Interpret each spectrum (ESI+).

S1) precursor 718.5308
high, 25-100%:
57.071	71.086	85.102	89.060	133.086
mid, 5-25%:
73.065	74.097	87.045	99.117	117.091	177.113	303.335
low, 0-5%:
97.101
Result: Likely formula C35H72O13 ([M+NH4]+, ion C35H76NO13+). tR 299 s.
Chance of each structure for C35H72O13 [M+NH4]+: CCCCCCCCCCCOCCOCCOCCOCCOCCOCCOCCOCCOCCOCCOCCOCCO 48%; none of these 52%

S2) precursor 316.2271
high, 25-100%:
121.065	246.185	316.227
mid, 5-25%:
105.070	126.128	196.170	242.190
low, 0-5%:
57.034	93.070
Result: Composition C20H30NO2+; not identified further. tR 299 s.

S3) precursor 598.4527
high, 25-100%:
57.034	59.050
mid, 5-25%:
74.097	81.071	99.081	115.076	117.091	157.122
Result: Composition C30H64NO10+; not identified further. Class: Organooxygen compounds. tR 300 s.

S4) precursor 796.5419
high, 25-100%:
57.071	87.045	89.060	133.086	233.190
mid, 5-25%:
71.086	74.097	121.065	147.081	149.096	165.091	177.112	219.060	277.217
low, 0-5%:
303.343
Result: Composition C40H78NO14+; not identified further. tR 301 s.

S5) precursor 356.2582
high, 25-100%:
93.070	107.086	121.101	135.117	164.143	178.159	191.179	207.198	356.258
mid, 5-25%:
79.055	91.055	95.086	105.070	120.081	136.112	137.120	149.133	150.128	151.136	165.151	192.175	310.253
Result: Fragment formulas: 191.179 C14H23+, 164.143 C11H18N+, 107.086 C8H11+. Composition C23H34NO2+; not identified further. tR 302 s.

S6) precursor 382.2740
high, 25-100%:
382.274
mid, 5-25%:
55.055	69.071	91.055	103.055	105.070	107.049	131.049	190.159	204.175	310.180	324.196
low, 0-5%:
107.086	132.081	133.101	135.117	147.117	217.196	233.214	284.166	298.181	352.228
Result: Fragments: 204.175 C14H22N+, 131.049 C9H7O+, 105.070 C8H9+. Composition C25H36NO2+; not identified further. tR 303 s.

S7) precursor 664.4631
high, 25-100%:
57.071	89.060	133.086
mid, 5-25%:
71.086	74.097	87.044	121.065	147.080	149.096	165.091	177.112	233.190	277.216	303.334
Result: Composition C34H66NO11+; not identified further. tR 303 s.

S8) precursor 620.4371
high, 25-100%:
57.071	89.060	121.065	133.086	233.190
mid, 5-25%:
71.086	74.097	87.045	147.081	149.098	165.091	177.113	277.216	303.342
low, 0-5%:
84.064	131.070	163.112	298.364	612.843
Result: Likely formula C32H58O10 ([M+NH4]+, ion C32H62NO10+). tR 304 s.
Chance of each structure for C32H58O10 [M+NH4]+: Igepal CA, CC(C)(C)CC(C)(C)c1ccc(OCCOCCOCCOCCOCCOCCOCCOCCOCCO)cc1 48%; CCCCCCCCc1ccc(OCCOCCOCCOCCOCCOCCOCCOCCOCCO)cc1 10%; none of these 42%

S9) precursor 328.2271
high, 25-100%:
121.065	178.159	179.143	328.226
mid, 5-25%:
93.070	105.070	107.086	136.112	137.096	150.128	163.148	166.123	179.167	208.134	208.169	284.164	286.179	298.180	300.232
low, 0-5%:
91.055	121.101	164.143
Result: Likely formula C21H29NO2 ([M+H]+, ion C21H30NO2+). tR 305 s.

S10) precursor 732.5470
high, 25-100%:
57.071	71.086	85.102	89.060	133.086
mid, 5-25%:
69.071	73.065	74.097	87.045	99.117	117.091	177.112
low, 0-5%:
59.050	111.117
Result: Fragments: 89.060 C4H9O2+, 57.071 C4H9+. Likely formula C36H74O13 ([M+NH4]+, ion C36H78NO13+). Class: Organooxygen compounds. tR 307 s.
Chance of each structure for C36H74O13 [M+NH4]+: CCCCCCCCCCCCOCCOCCOCCOCCOCCOCCOCCOCCOCCOCCOCCOCCO 46%; none of these 54%

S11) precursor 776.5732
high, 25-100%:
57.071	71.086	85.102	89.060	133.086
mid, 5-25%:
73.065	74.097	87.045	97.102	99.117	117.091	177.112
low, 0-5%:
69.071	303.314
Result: Likely formula C38H78O14 ([M+NH4]+, ion C38H82NO14+). Class: Organooxygen compounds. tR 307 s.
Chance of each structure for C38H78O14 [M+NH4]+: CCCCCCCCCCCCOCCOCCOCCOCCOCCOCCOCCOCCOCCOCCOCCOCCOCCO 47%; none of these 53%

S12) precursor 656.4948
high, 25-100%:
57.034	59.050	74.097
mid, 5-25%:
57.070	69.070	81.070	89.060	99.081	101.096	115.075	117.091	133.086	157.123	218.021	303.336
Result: Fragments: 59.050 C3H7O+, 57.034 C3H5O+. Composition C33H70NO11+; not identified further. tR 308 s.

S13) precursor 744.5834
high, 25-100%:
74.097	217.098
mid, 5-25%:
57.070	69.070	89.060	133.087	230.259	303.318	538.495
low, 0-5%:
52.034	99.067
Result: Composition C38H82NO12+; not identified further. tR 309 s.

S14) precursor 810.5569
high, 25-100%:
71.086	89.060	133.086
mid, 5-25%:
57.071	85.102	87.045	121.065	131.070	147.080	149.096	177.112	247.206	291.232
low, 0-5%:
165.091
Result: Fragment formulas: 133.086 C6H13O3+, 89.060 C4H9O2+, 71.086 C5H11+. Likely formula C41H76O14 ([M+NH4]+, ion C41H80NO14+). tR 310 s.
Chance of each structure for C41H76O14 [M+NH4]+: CCCCCCCCCc1ccc(OCCOCCOCCOCCOCCOCCOCCOCCOCCOCCOCCOCCOCCO)cc1 46%; CCCCCCC(C)(C)c1ccc(OCCOCCOCCOCCOCCOCCOCCOCCOCCOCCOCCOCCOCCO)cc1 7%; CCC(C)CCC(CC)c1ccc(OCCOCCOCCOCCOCCOCCOCCOCCOCCOCCOCCOCCOCCO)cc1 5%; CCCCCC(C)(CC)c1ccc(OCCOCCOCCOCCOCCOCCOCCOCCOCCOCCOCCOCCOCCO)cc1 4%; none of these 38%

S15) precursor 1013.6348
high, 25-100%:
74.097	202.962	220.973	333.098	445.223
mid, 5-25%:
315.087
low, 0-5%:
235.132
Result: Not annotated. tR 310 s.

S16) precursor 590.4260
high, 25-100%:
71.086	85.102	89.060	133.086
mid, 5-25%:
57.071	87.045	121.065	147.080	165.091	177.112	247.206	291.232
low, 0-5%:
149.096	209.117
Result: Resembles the [M+NH4]+ spectrum of Nonoxynol-9 (CCCCCCCCCc1ccc(OCCOCCOCCOCCOCCOCCOCCOCCOCCO)cc1, m/z 634.4525); the precursor differs by -C2H4O. Ion C31H60NO9+, neutral C31H56O9. tR 312 s.

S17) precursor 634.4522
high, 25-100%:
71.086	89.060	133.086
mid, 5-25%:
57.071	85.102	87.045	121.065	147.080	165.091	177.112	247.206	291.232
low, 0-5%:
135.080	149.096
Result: [M+NH4]+, C33H60O10, CCCCCCCCCc1ccc(OCCOCCOCCOCCOCCOCCOCCOCCOCCO)cc1, Nonoxynol-9 [level 2]. tR 313 s.

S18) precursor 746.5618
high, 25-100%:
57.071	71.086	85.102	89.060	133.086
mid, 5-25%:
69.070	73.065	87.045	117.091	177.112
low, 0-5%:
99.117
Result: Likely formula C37H76O13 ([M+NH4]+, ion C37H80NO13+). tR 315 s.
Chance of each structure for C37H76O13 [M+NH4]+: CCCCCCCCCCCCCOCCOCCOCCOCCOCCOCCOCCOCCOCCOCCOCCOCCO 30%; CC(C)CCCCCCCCCCOCCOCCOCCOCCOCCOCCOCCOCCOCCOCCOCCOCCO 6%; none of these 64%

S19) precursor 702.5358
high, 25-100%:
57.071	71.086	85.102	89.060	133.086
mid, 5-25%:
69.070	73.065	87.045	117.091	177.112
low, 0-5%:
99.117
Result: Likely formula C35H72O12 ([M+NH4]+, ion C35H76NO12+). tR 315 s.
Chance of each structure for C35H72O12 [M+NH4]+: CCCCCCCCCCCCCOCCOCCOCCOCCOCCOCCOCCOCCOCCOCCOCCO 30%; CC(C)CCCCCCCCCCOCCOCCOCCOCCOCCOCCOCCOCCOCCOCCOCCO 8%; none of these 62%

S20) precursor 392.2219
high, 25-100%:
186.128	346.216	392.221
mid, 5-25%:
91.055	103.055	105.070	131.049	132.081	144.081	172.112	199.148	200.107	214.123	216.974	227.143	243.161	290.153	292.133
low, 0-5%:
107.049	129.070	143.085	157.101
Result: Fragment formulas: 346.216 C24H28NO+, 214.123 C14H16NO+, 186.128 C13H16N+, 91.055 C7H7+. Composition C25H30NO3+; not identified further. tR 317 s.

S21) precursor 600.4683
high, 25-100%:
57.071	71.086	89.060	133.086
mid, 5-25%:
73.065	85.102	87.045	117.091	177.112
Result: [M+NH4]+, C30H62O10, C(COCCOCCOCCOCCO)OCCOCCOCCOCCOCCCCCCCCCCCC, Polidocanol [level 2] Chain, branch and double-bond positions are not determined. tR 317 s.

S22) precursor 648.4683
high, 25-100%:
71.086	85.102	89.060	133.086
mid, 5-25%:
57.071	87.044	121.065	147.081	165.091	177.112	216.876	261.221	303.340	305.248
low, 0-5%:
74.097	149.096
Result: Assigned ions: 85.102 C6H13+, 71.086 C5H11+. Level 3: related to the [M+NH4]+ ion of Nonoxynol-9, CCCCCCCCCc1ccc(OCCOCCOCCOCCOCCOCCOCCOCCOCCO)cc1, with +CH2 (+14.0157 Da). That gives C34H62O10 ([M+NH4]+). Likely change: one more CH2 (methylated form or homolog). Treat the relationship as a lead only. tR 318 s.

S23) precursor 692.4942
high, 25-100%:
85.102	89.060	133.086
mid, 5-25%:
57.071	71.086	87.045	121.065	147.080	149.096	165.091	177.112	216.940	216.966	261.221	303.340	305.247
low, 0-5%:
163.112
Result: Fragment formulas: 133.086 C6H13O3+, 89.060 C4H9O2+, 85.102 C6H13+. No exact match. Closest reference: Nonoxynol-9, CCCCCCCCCc1ccc(OCCOCCOCCOCCOCCOCCOCCOCCOCCO)cc1 ([M+NH4]+ 634.4525), shifted by +58.0419 (+C3H6O). Ion C36H70NO11+, neutral C36H66O11. The scaffold is a hypothesis. tR 318 s.

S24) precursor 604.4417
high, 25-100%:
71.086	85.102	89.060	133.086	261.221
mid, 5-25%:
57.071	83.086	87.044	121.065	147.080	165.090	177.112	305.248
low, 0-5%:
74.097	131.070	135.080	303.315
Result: Likely formula C32H58O9 ([M+NH4]+, ion C32H62NO9+). tR 318 s.
Chance of each structure for C32H58O9 [M+NH4]+: CCCCCCCCCCc1ccc(OCCOCCOCCOCCOCCOCCOCCOCCO)cc1 (in silico) 14%; none of these 86%

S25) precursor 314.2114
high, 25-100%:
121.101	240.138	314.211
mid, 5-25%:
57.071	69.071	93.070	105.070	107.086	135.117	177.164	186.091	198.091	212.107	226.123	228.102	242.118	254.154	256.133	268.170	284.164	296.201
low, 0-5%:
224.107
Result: Composition C20H28NO2+; not identified further. tR 324 s.

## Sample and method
Sample origin: Staphylococcus
Mass spectrometer: Q Exactive HF
Study design: Butanol-extracted peptides from bacterial culture supernatants of Staphylococcus were analysed by non-targeted LC-MS/MS. The design includes heterologous expression of an antimicrobial peptide gene cluster and knockouts of individual cluster genes, plus cultures in different media.
Preparation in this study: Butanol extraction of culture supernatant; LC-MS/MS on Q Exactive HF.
Medium: BHI
Dataset: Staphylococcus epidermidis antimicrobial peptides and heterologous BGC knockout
Keywords: Antimicrobial Peptides, Non-targeted Metabolomics
